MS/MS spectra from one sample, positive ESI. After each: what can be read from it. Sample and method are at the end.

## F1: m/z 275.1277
strong (>30%): 137.0598 [C8H9O2+] 151.0755 [C9H11O2+]
medium (5-30%): 91.0549 [C7H7+ benzyl/tropylium] 275.1279 [precursor] 119.0495 [C8H7O+] 122.0365 136.0521
weak (<5%): 139.0755 [C8H11O2+] 93.0705 [C7H9+] 123.0809 [C8H11O+] 103.0547 [C8H7+] 95.0497 [C6H7O+] 133.0652 [C9H9O+] 121.0651 [C8H9O+] 79.0549 [C6H7+] 108.0574 243.1013
Best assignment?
C16H18O4, [M+H]+, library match (level 2). SMILES COc1cc(O)cc(CCc2ccc(O)c(OC)c2)c1. Belongs to Phenylpropanoids and polyketides > Stilbenes. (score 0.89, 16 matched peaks). CE 27.5.

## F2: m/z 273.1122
strong (>30%): 273.1118 [precursor] 213.0911 [C14H13O2+ loss of C2H4O2] 241.0860 [C15H13O3+ loss of CH4O]
medium (5-30%): 240.0783 [C15H12O3+•] 198.0677 [C13H10O2+•] 258.0886 [C15H14O4+•] 242.0939 [C15H14O3+•] 181.0648 [C13H9O+ loss of C3H8O3] 182.0729 [C13H10O+•] 197.0599 [C13H9O2+ loss of C3H8O2] 227.0699 171.0805 [C12H11O+] 170.0729 183.0807 [C13H11O+ loss of C3H6O3] 243.0652 [C14H11O4+ loss of C2H6] 153.0697 [C12H9+] 195.0804 [C14H11O+ loss of C2H6O3] 185.0964 [C13H13O+ loss of C3H4O3]
weak (<5%): 226.0621 95.0864 225.0551 [C14H9O3+ loss of C2H8O] 212.0833 81.0705 105.0704 215.0706 [C13H11O3+ loss of C3H6O] 165.0701 [C13H9+] 257.0813 [C15H13O4+ loss of CH4] 169.0642 121.0648 149.0595 199.0751 [C13H11O2+ loss of C3H6O2] 245.1169 93.0702 211.0751 [C14H11O2+ loss of C2H6O2] 107.0857 91.0546
What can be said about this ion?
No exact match. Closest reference: 3,4,6-trimethoxyphenanthrene-2,7-diol, COc1cc2c(ccc3cc(O)c(OC)c(OC)c32)cc1O ([M+H]+ 301.1071), shifted by -27.9949 (-CO). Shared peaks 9, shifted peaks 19. Ion C16H17O4+, neutral C16H16O4. The scaffold is a hypothesis. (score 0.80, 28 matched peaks). CE 27.5.

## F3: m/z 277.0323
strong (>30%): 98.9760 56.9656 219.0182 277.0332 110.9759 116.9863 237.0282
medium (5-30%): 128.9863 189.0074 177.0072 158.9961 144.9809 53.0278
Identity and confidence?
Not annotated. CE 27.5.

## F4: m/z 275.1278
strong (>30%): 137.0598 [C8H9O2+] 151.0754 [C9H11O2+]
medium (5-30%): 91.0548 [C7H7+ benzyl/tropylium] 275.1276 [precursor] 119.0494 [C8H7O+] 122.0365 136.0519 103.0546 [C8H7+] 123.0807 [C8H11O+]
weak (<5%): 93.0704 [C7H9+] 139.0754 [C8H11O2+] 95.0498 [C6H7O+] 133.0651 [C9H9O+] 108.0576 79.0549 [C6H7+] 105.0703 121.0652 [C8H9O+] 243.1020 94.0419
Best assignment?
[M+H]+ of C16H18O4; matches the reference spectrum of COc1cc(O)cc(CCc2ccc(O)c(OC)c2)c1. A positional isomer or stereoisomer could give the same spectrum. Belongs to Stilbenes. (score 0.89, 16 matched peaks). CE 27.5.

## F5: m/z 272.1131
strong (>30%): 110.0604 [C6H8NO+] 92.0501 [C6H6N+]
medium (5-30%): 272.1131 [precursor] 85.0291 [C4H5O2+] 94.0657 [C6H8N+] 56.9656 98.9759 65.0393 [C5H5+]
weak (<5%): 93.0580 70.0660 [C4H8N+] 69.0343 97.0290 152.0706 254.1025 248.9918 61.0293 57.0344 127.0390 158.9968 143.0014
Best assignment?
C12H18NO6+; most likely C12H17NO6 as [M+H]+. No structure assigned. CE 27.5.

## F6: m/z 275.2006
strong (>30%): 275.2007 [precursor] 105.0704 [C8H9+]
medium (5-30%): 91.0548 [C7H7+] 93.0705 [C7H9+] 81.0706 [C6H9+] 133.1013 [C10H13+] 119.0859 [C9H11+] 79.0550 [C6H7+] 67.0551 [C5H7+] 147.1170 [C11H15+] 107.0860 [C8H11+] 131.0857 [C10H11+] 55.0551 [C4H7+] 95.0861 [C7H11+] 145.1012 [C11H13+] 257.1903 [C18H25O+ loss of H2O] 117.0702 [C9H9+] 69.0707 [C5H9+] 121.0652 [C8H9O+] 159.1168 [C12H15+] 109.0652 [C7H9O+] 83.0498 [C5H7O+] 121.1014 [C9H13+] 123.0807 [C8H11O+] 107.0496 [C7H7O+] 149.0964 [C10H13O+] 95.0498 [C6H7O+] 109.1015 [C8H13+] 135.0805 [C9H11O+] 173.1327 [C13H17+]
weak (<5%): 55.0188 [C3H3O+] 161.1322 [C12H17+] 83.0862 [C6H11+] 137.0598 [C8H9O2+] 163.1119 [C11H15O+] 135.1171 [C10H15+]
Best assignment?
Ion formula C18H27O2+; adduct and structure open. Likely class: Fatty Acyls. CE 27.5.

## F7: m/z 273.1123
strong (>30%): 273.1122 [precursor] 213.0912 [C14H13O2+ loss of C2H4O2] 121.0651 [C8H9O+] 241.0861 [C15H13O3+ loss of CH4O] 149.0599 [C9H9O2+] 181.0649 [C13H9O+ loss of C3H8O3]
medium (5-30%): 91.0548 [C7H7+] 153.0701 [C12H9+] 137.0598 [C8H9O2+] 198.0676 [C13H10O2+•] 195.0806 [C14H11O+ loss of C2H6O3] 163.0757 [C10H11O2+] 151.0756 [C9H11O2+] 107.0496 [C7H7O+] 103.0548 [C8H7+] 197.0599 [C13H9O2+ loss of C3H8O2] 152.0622 [C12H8+•] 123.0445 [C7H7O2+] 131.0493 [C9H7O+] 182.0728 [C13H10O+•] 170.0730 [C12H10O+•] 135.0443 [C8H7O2+] 105.0704 [C8H9+] 240.0779 [C15H12O3+•] 93.0704 [C7H9+] 95.0497 [C6H7O+] 169.0651 [C12H9O+] 223.0756 [C15H11O2+ loss of CH6O2] 226.0624 [C14H10O3+•] 227.1068 [C15H15O2+ loss of CH2O2] 242.0938 [C15H14O3+•] 165.0699 [C13H9+] 67.0551 [C5H7+] 255.1014 258.0887 [C15H14O4+•] 79.0550 [C6H7+]
Which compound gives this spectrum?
C16H17O4+; most likely C16H16O4 as [M+H]+. No structure assigned. Likely class: Stilbenes. CE 27.5.

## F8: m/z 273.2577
strong (>30%): 273.2576 [precursor] 95.0861 [C7H11+] 81.0706 [C6H9+] 109.1015 [C8H13+] 107.0859 [C8H11+] 149.1326 [C11H17+] 121.1014 [C9H13+] 69.0707 [C5H9+] 93.0704 [C7H9+] 123.1171 [C9H15+] 119.0858 [C9H11+] 161.1325 [C12H17+] 135.1170 [C10H15+] 163.1482 [C12H19+]
medium (5-30%): 105.0703 [C8H9+] 67.0551 [C5H7+] 217.1952 [C16H25+ loss of C4H8] 189.1638 [C14H21+ loss of C6H12] 147.1169 [C11H15+] 133.1013 [C10H13+] 203.1796 [C15H23+ loss of C5H10] 177.1639 [C13H21+ loss of C7H12] 55.0551 [C4H7+] 79.0549 [C6H7+] 83.0862 [C6H11+] 175.1481 [C13H19+ loss of C7H14] 91.0548 [C7H7+] 137.1324 [C10H17+] 97.1017 [C7H13+] 191.1795 [C14H23+ loss of C6H10] 57.0708 [C4H9+] 151.1486 [C11H19+]
weak (<5%): 145.1010 [C11H13+] 231.2105 [C17H27+ loss of C3H6] 159.1168 [C12H15+] 111.1170 [C8H15+]
Identity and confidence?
Ion formula C20H33+; adduct and structure open. CE 27.5.

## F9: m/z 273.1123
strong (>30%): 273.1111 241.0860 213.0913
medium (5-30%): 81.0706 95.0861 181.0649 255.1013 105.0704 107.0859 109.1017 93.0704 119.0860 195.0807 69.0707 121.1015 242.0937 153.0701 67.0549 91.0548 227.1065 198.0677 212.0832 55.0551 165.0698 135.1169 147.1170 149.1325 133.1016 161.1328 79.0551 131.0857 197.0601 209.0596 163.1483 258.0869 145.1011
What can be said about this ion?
No annotation. CE 27.5.

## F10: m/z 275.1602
strong (>30%): 74.0608 [C3H8NO+] 86.0971 [C5H12N+] 132.1020 [C6H14NO2+]
medium (5-30%): 144.0655 [C6H10NO3+] 116.0709 [C5H10NO2+] 56.0503 [C3H6N+] 75.0270
weak (<5%): 120.0810 [C8H10N+] 70.0659 84.0815 98.0605 126.0552 57.0344 110.0719 72.0814 107.0493 131.0490 93.0705 125.0713 129.1021 257.1262
Best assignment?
C12H23N2O5+; most likely C12H22N2O5 as [M+H]+. No structure assigned. Likely class: Carboxylic acids and derivatives. CE 27.5.

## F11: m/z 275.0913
strong (>30%): 145.0649 [C10H9O+] 275.0912 [precursor] 99.0082 [C4H3O3+] 243.0653 [C14H11O4+ loss of CH4O] 215.0702 [C13H11O3+ loss of C2H4O2] 197.0598 [C13H9O2+ loss of C2H6O3] 229.0861 [C14H13O3+ loss of CH2O2] 169.0649 [C12H9O+]
medium (5-30%): 199.0758 [C13H11O2+ loss of C2H4O3] 187.0754 [C12H11O2+ loss of C3H4O3] 225.0547 [C14H9O3+ loss of CH6O2] 257.0809 [C15H13O4+ loss of H2O] 141.0700 [C11H9+] 181.0648 [C13H9O+ loss of C2H6O4] 211.0760 [C14H11O2+ loss of CH2O2 + H2O] 113.0237 [C5H5O3+] 226.0626 [C14H10O3+•] 117.0703 [C9H9+] 91.0548 [C7H7+] 105.0703 [C8H9+] 81.0706 [C6H9+] 131.0492 [C9H7O+] 214.0633 159.0804 [C11H11O+] 155.0602 242.0575 147.0445 [C9H7O2+] 85.0291 [C4H5O2+] 95.0860 [C7H11+] 157.0650 [C11H9O+] 107.0493 [C7H7O+] 133.1012 93.0702 [C7H9+] 186.0676 119.0857 [C9H11+] 103.0546 [C8H7+]
What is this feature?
Ion formula C15H15O5+; adduct and structure open. CE 27.5.

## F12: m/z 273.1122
strong (>30%): 273.1118 [precursor] 213.0911 [C14H13O2+ loss of C2H4O2] 241.0860 [C15H13O3+ loss of CH4O]
medium (5-30%): 240.0783 [C15H12O3+•] 198.0677 [C13H10O2+•] 258.0886 [C15H14O4+•] 242.0939 [C15H14O3+•] 181.0648 [C13H9O+ loss of C3H8O3] 182.0729 [C13H10O+•] 197.0599 [C13H9O2+ loss of C3H8O2] 227.0699 171.0805 [C12H11O+] 170.0729 183.0807 [C13H11O+ loss of C3H6O3] 243.0652 [C14H11O4+ loss of C2H6] 153.0697 [C12H9+] 195.0804 [C14H11O+ loss of C2H6O3] 185.0964 [C13H13O+ loss of C3H4O3]
weak (<5%): 226.0621 95.0864 225.0551 [C14H9O3+ loss of C2H8O] 212.0833 81.0705 105.0704 215.0706 [C13H11O3+ loss of C3H6O] 165.0701 [C13H9+] 257.0813 [C15H13O4+ loss of CH4] 169.0642 121.0648 149.0595 199.0751 [C13H11O2+ loss of C3H6O2] 245.1169 93.0702 211.0751 [C14H11O2+ loss of C2H6O2] 107.0857 91.0546
Annotation?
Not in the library, but it fragments like 3,4,6-trimethoxyphenanthrene-2,7-diol (COc1cc2c(ccc3cc(O)c(OC)c(OC)c32)cc1O) offset by -27.9949 = -CO. (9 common, 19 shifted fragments) Ion C16H17O4+, neutral C16H16O4. The formula is firmer than the structure. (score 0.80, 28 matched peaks). CE 27.5.

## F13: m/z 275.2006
strong (>30%): 105.0704 [C8H9+] 275.2007 [precursor] 91.0549 [C7H7+] 133.1014 [C10H13+] 119.0859 [C9H11+] 81.0706 [C6H9+]
medium (5-30%): 79.0550 [C6H7+] 93.0704 [C7H9+] 147.1169 [C11H15+] 131.0858 [C10H11+] 55.0552 [C4H7+] 67.0551 [C5H7+] 95.0861 [C7H11+] 69.0707 [C5H9+] 145.1012 [C11H13+] 107.0860 [C8H11+] 117.0703 [C9H9+] 97.0654 [C6H9O+] 55.0187 [C3H3O+] 107.0496 [C7H7O+] 257.1905 [C18H25O+ loss of H2O] 83.0862 [C6H11+] 159.1165 [C12H15+]
weak (<5%): 121.1013 [C9H13+] 109.1015 [C8H13+] 95.0495 [C6H7O+] 135.1169 173.1330 183.1171 161.1322 53.0394 109.0648 103.0547 157.1012 171.1168 247.2058
Best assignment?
Ion formula C18H27O2+; adduct and structure open. Likely class: Fatty Acyls. CE 27.5.

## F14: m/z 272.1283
strong (>30%): 272.1281 [precursor]
medium (5-30%): 257.1047 [C15H15NO3+•] 212.1071 [C14H14NO+ loss of C2H4O2] 199.0992 [C13H13NO+•] 198.0915 [C13H12NO+ loss of C3H6O2] 226.1228 [C15H16NO+ loss of CH2O2] 254.1177 [C16H16NO2+ loss of H2O]
weak (<5%): 213.1147 [C14H15NO+•] 107.0495 [C7H7O+] 197.0835 [C13H11NO+•] 244.0687 211.0992 [C14H13NO+•] 229.0454 196.1121 [C14H14N+ loss of C2H4O3] 200.1068 [C13H14NO+ loss of C3H4O2] 210.0916 [C14H12NO+ loss of C2H6O2] 257.0814 196.0754 [C13H10NO+ loss of C3H8O2] 239.0945 105.0704 [C8H9+] 132.0811 [C9H10N+] 188.0422 79.0549 195.0805 91.0548 120.0812 133.0887 184.0753 194.0961 136.0759 229.0839 106.0654 171.0809 183.0668 93.0704 131.0491
What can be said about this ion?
C16H18NO3+; most likely C16H17NO3 as [M+H]+. No structure assigned. CE 27.5.

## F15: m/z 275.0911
strong (>30%): 137.0599 [C8H9O2+] 151.0755 [C9H11O2+] 275.0909 [precursor]
medium (5-30%): 91.0548 [C7H7+] 257.0808 [C15H13O4+ loss of H2O] 123.0444 [C7H7O2+] 215.0703 [C13H11O3+ loss of C2H4O2] 107.0496 [C7H7O+] 173.0599 [C11H9O2+] 187.0754 [C12H11O2+ loss of C3H4O3] 93.0705 [C7H9+] 233.0807 [C13H13O4+ loss of C2H2O] 121.0651 [C8H9O+] 119.0495 [C8H7O+] 229.0857 [C14H13O3+ loss of CH2O2] 125.0600 [C7H9O2+] 107.0860 [C8H11+] 197.0598 [C13H9O2+ loss of C2H6O3] 201.0550 [C12H9O3+ loss of C3H6O2] 225.0544 [C14H9O3+ loss of CH6O2] 81.0706 [C6H9+] 95.0861 [C7H11+] 105.0704 [C8H9+] 119.0859 [C9H11+] 247.0965 [C14H15O4+ loss of CO] 95.0498 [C6H7O+] 135.1169 109.1016 135.0443 [C8H7O2+] 67.0551 [C5H7+] 79.0549 [C6H7+] 123.0806 [C8H11O+] 121.1016 133.1012 103.0548 [C8H7+] 175.0392 [C10H7O3+]
Annotation?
Tentative composition C15H15O5+. CE 27.5.

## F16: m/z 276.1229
strong (>30%): 107.0496 [C7H7O+] 170.0813 [C8H12NO3+]
medium (5-30%): 110.0605 [C6H8NO+] 124.0760 [C7H10NO+] 152.0708 [C8H10NO2+] 96.0813 [C6H10N+]
weak (<5%): 276.1222 [precursor]
Best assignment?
C15H18NO4+; most likely C15H17NO4 as [M+H]+. No structure assigned. CE 27.5.

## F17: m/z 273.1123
strong (>30%): 273.1115 [precursor] 227.1067 [C15H15O2+ loss of CH2O2] 213.0913 [C14H13O2+ loss of C2H4O2] 181.0649 [C13H9O+ loss of C3H8O3]
medium (5-30%): 241.0859 [C15H13O3+ loss of CH4O] 121.0651 [C8H9O+] 149.0598 [C9H9O2+] 195.0806 [C14H11O+ loss of C2H6O3] 153.0699 [C12H9+] 91.0548 [C7H7+] 198.0679 [C13H10O2+•] 212.0833 [C14H12O2+•] 196.0885 [C14H12O+•] 165.0697 [C13H9+] 182.0726 [C13H10O+•] 152.0620 [C12H8+•] 197.0602 [C13H9O2+ loss of C3H8O2] 123.0443 [C7H7O2+] 226.0622 [C14H10O3+•] 137.0600 [C8H9O2+] 81.0705 [C6H9+] 107.0496 [C7H7O+] 103.0546 [C8H7+] 169.0647 [C12H9O+] 199.0752 [C13H11O2+ loss of C3H6O2] 93.0705 [C7H9+] 170.0739 180.0570 95.0861 [C7H11+] 131.0493 [C9H7O+] 209.0600 [C14H9O2+ loss of C2H8O2] 210.0676 167.0861 [C13H11+] 185.0963 [C13H13O+ loss of C3H4O3] 105.0703 [C8H9+] 121.1015 [C9H13+]
Identity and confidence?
Ion formula C16H17O4+; adduct and structure open. Likely class: Stilbenes. CE 27.5.

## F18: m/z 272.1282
strong (>30%): 272.1281 [precursor]
medium (5-30%): 257.1047 [C15H15NO3+•] 212.1071 [C14H14NO+ loss of C2H4O2] 199.0993 [C13H13NO+•] 198.0914 [C13H12NO+ loss of C3H6O2] 226.1226 [C15H16NO+ loss of CH2O2] 254.1176 [C16H16NO2+ loss of H2O]
weak (<5%): 213.1147 [C14H15NO+•] 107.0495 [C7H7O+] 197.0834 [C13H11NO+•] 211.0990 [C14H13NO+•] 244.0688 196.1122 [C14H14N+ loss of C2H4O3] 229.0452 200.1072 [C13H14NO+ loss of C3H4O2] 210.0918 [C14H12NO+ loss of C2H6O2] 257.0813 239.0930 120.0813 [C8H10N+] 196.0753 [C13H10NO+ loss of C3H8O2] 132.0807 194.0969 105.0703 91.0547 195.0803 229.0849 79.0548 134.0964 153.0184 166.0864 184.0760 81.0705 106.0655 133.0887 136.0756 180.0809
Annotation?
C16H18NO3+; most likely C16H17NO3 as [M+H]+. No structure assigned. CE 27.5.

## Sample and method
Species named by the depositors: Bletilla striata
Acquired on: Q Exactive
Project: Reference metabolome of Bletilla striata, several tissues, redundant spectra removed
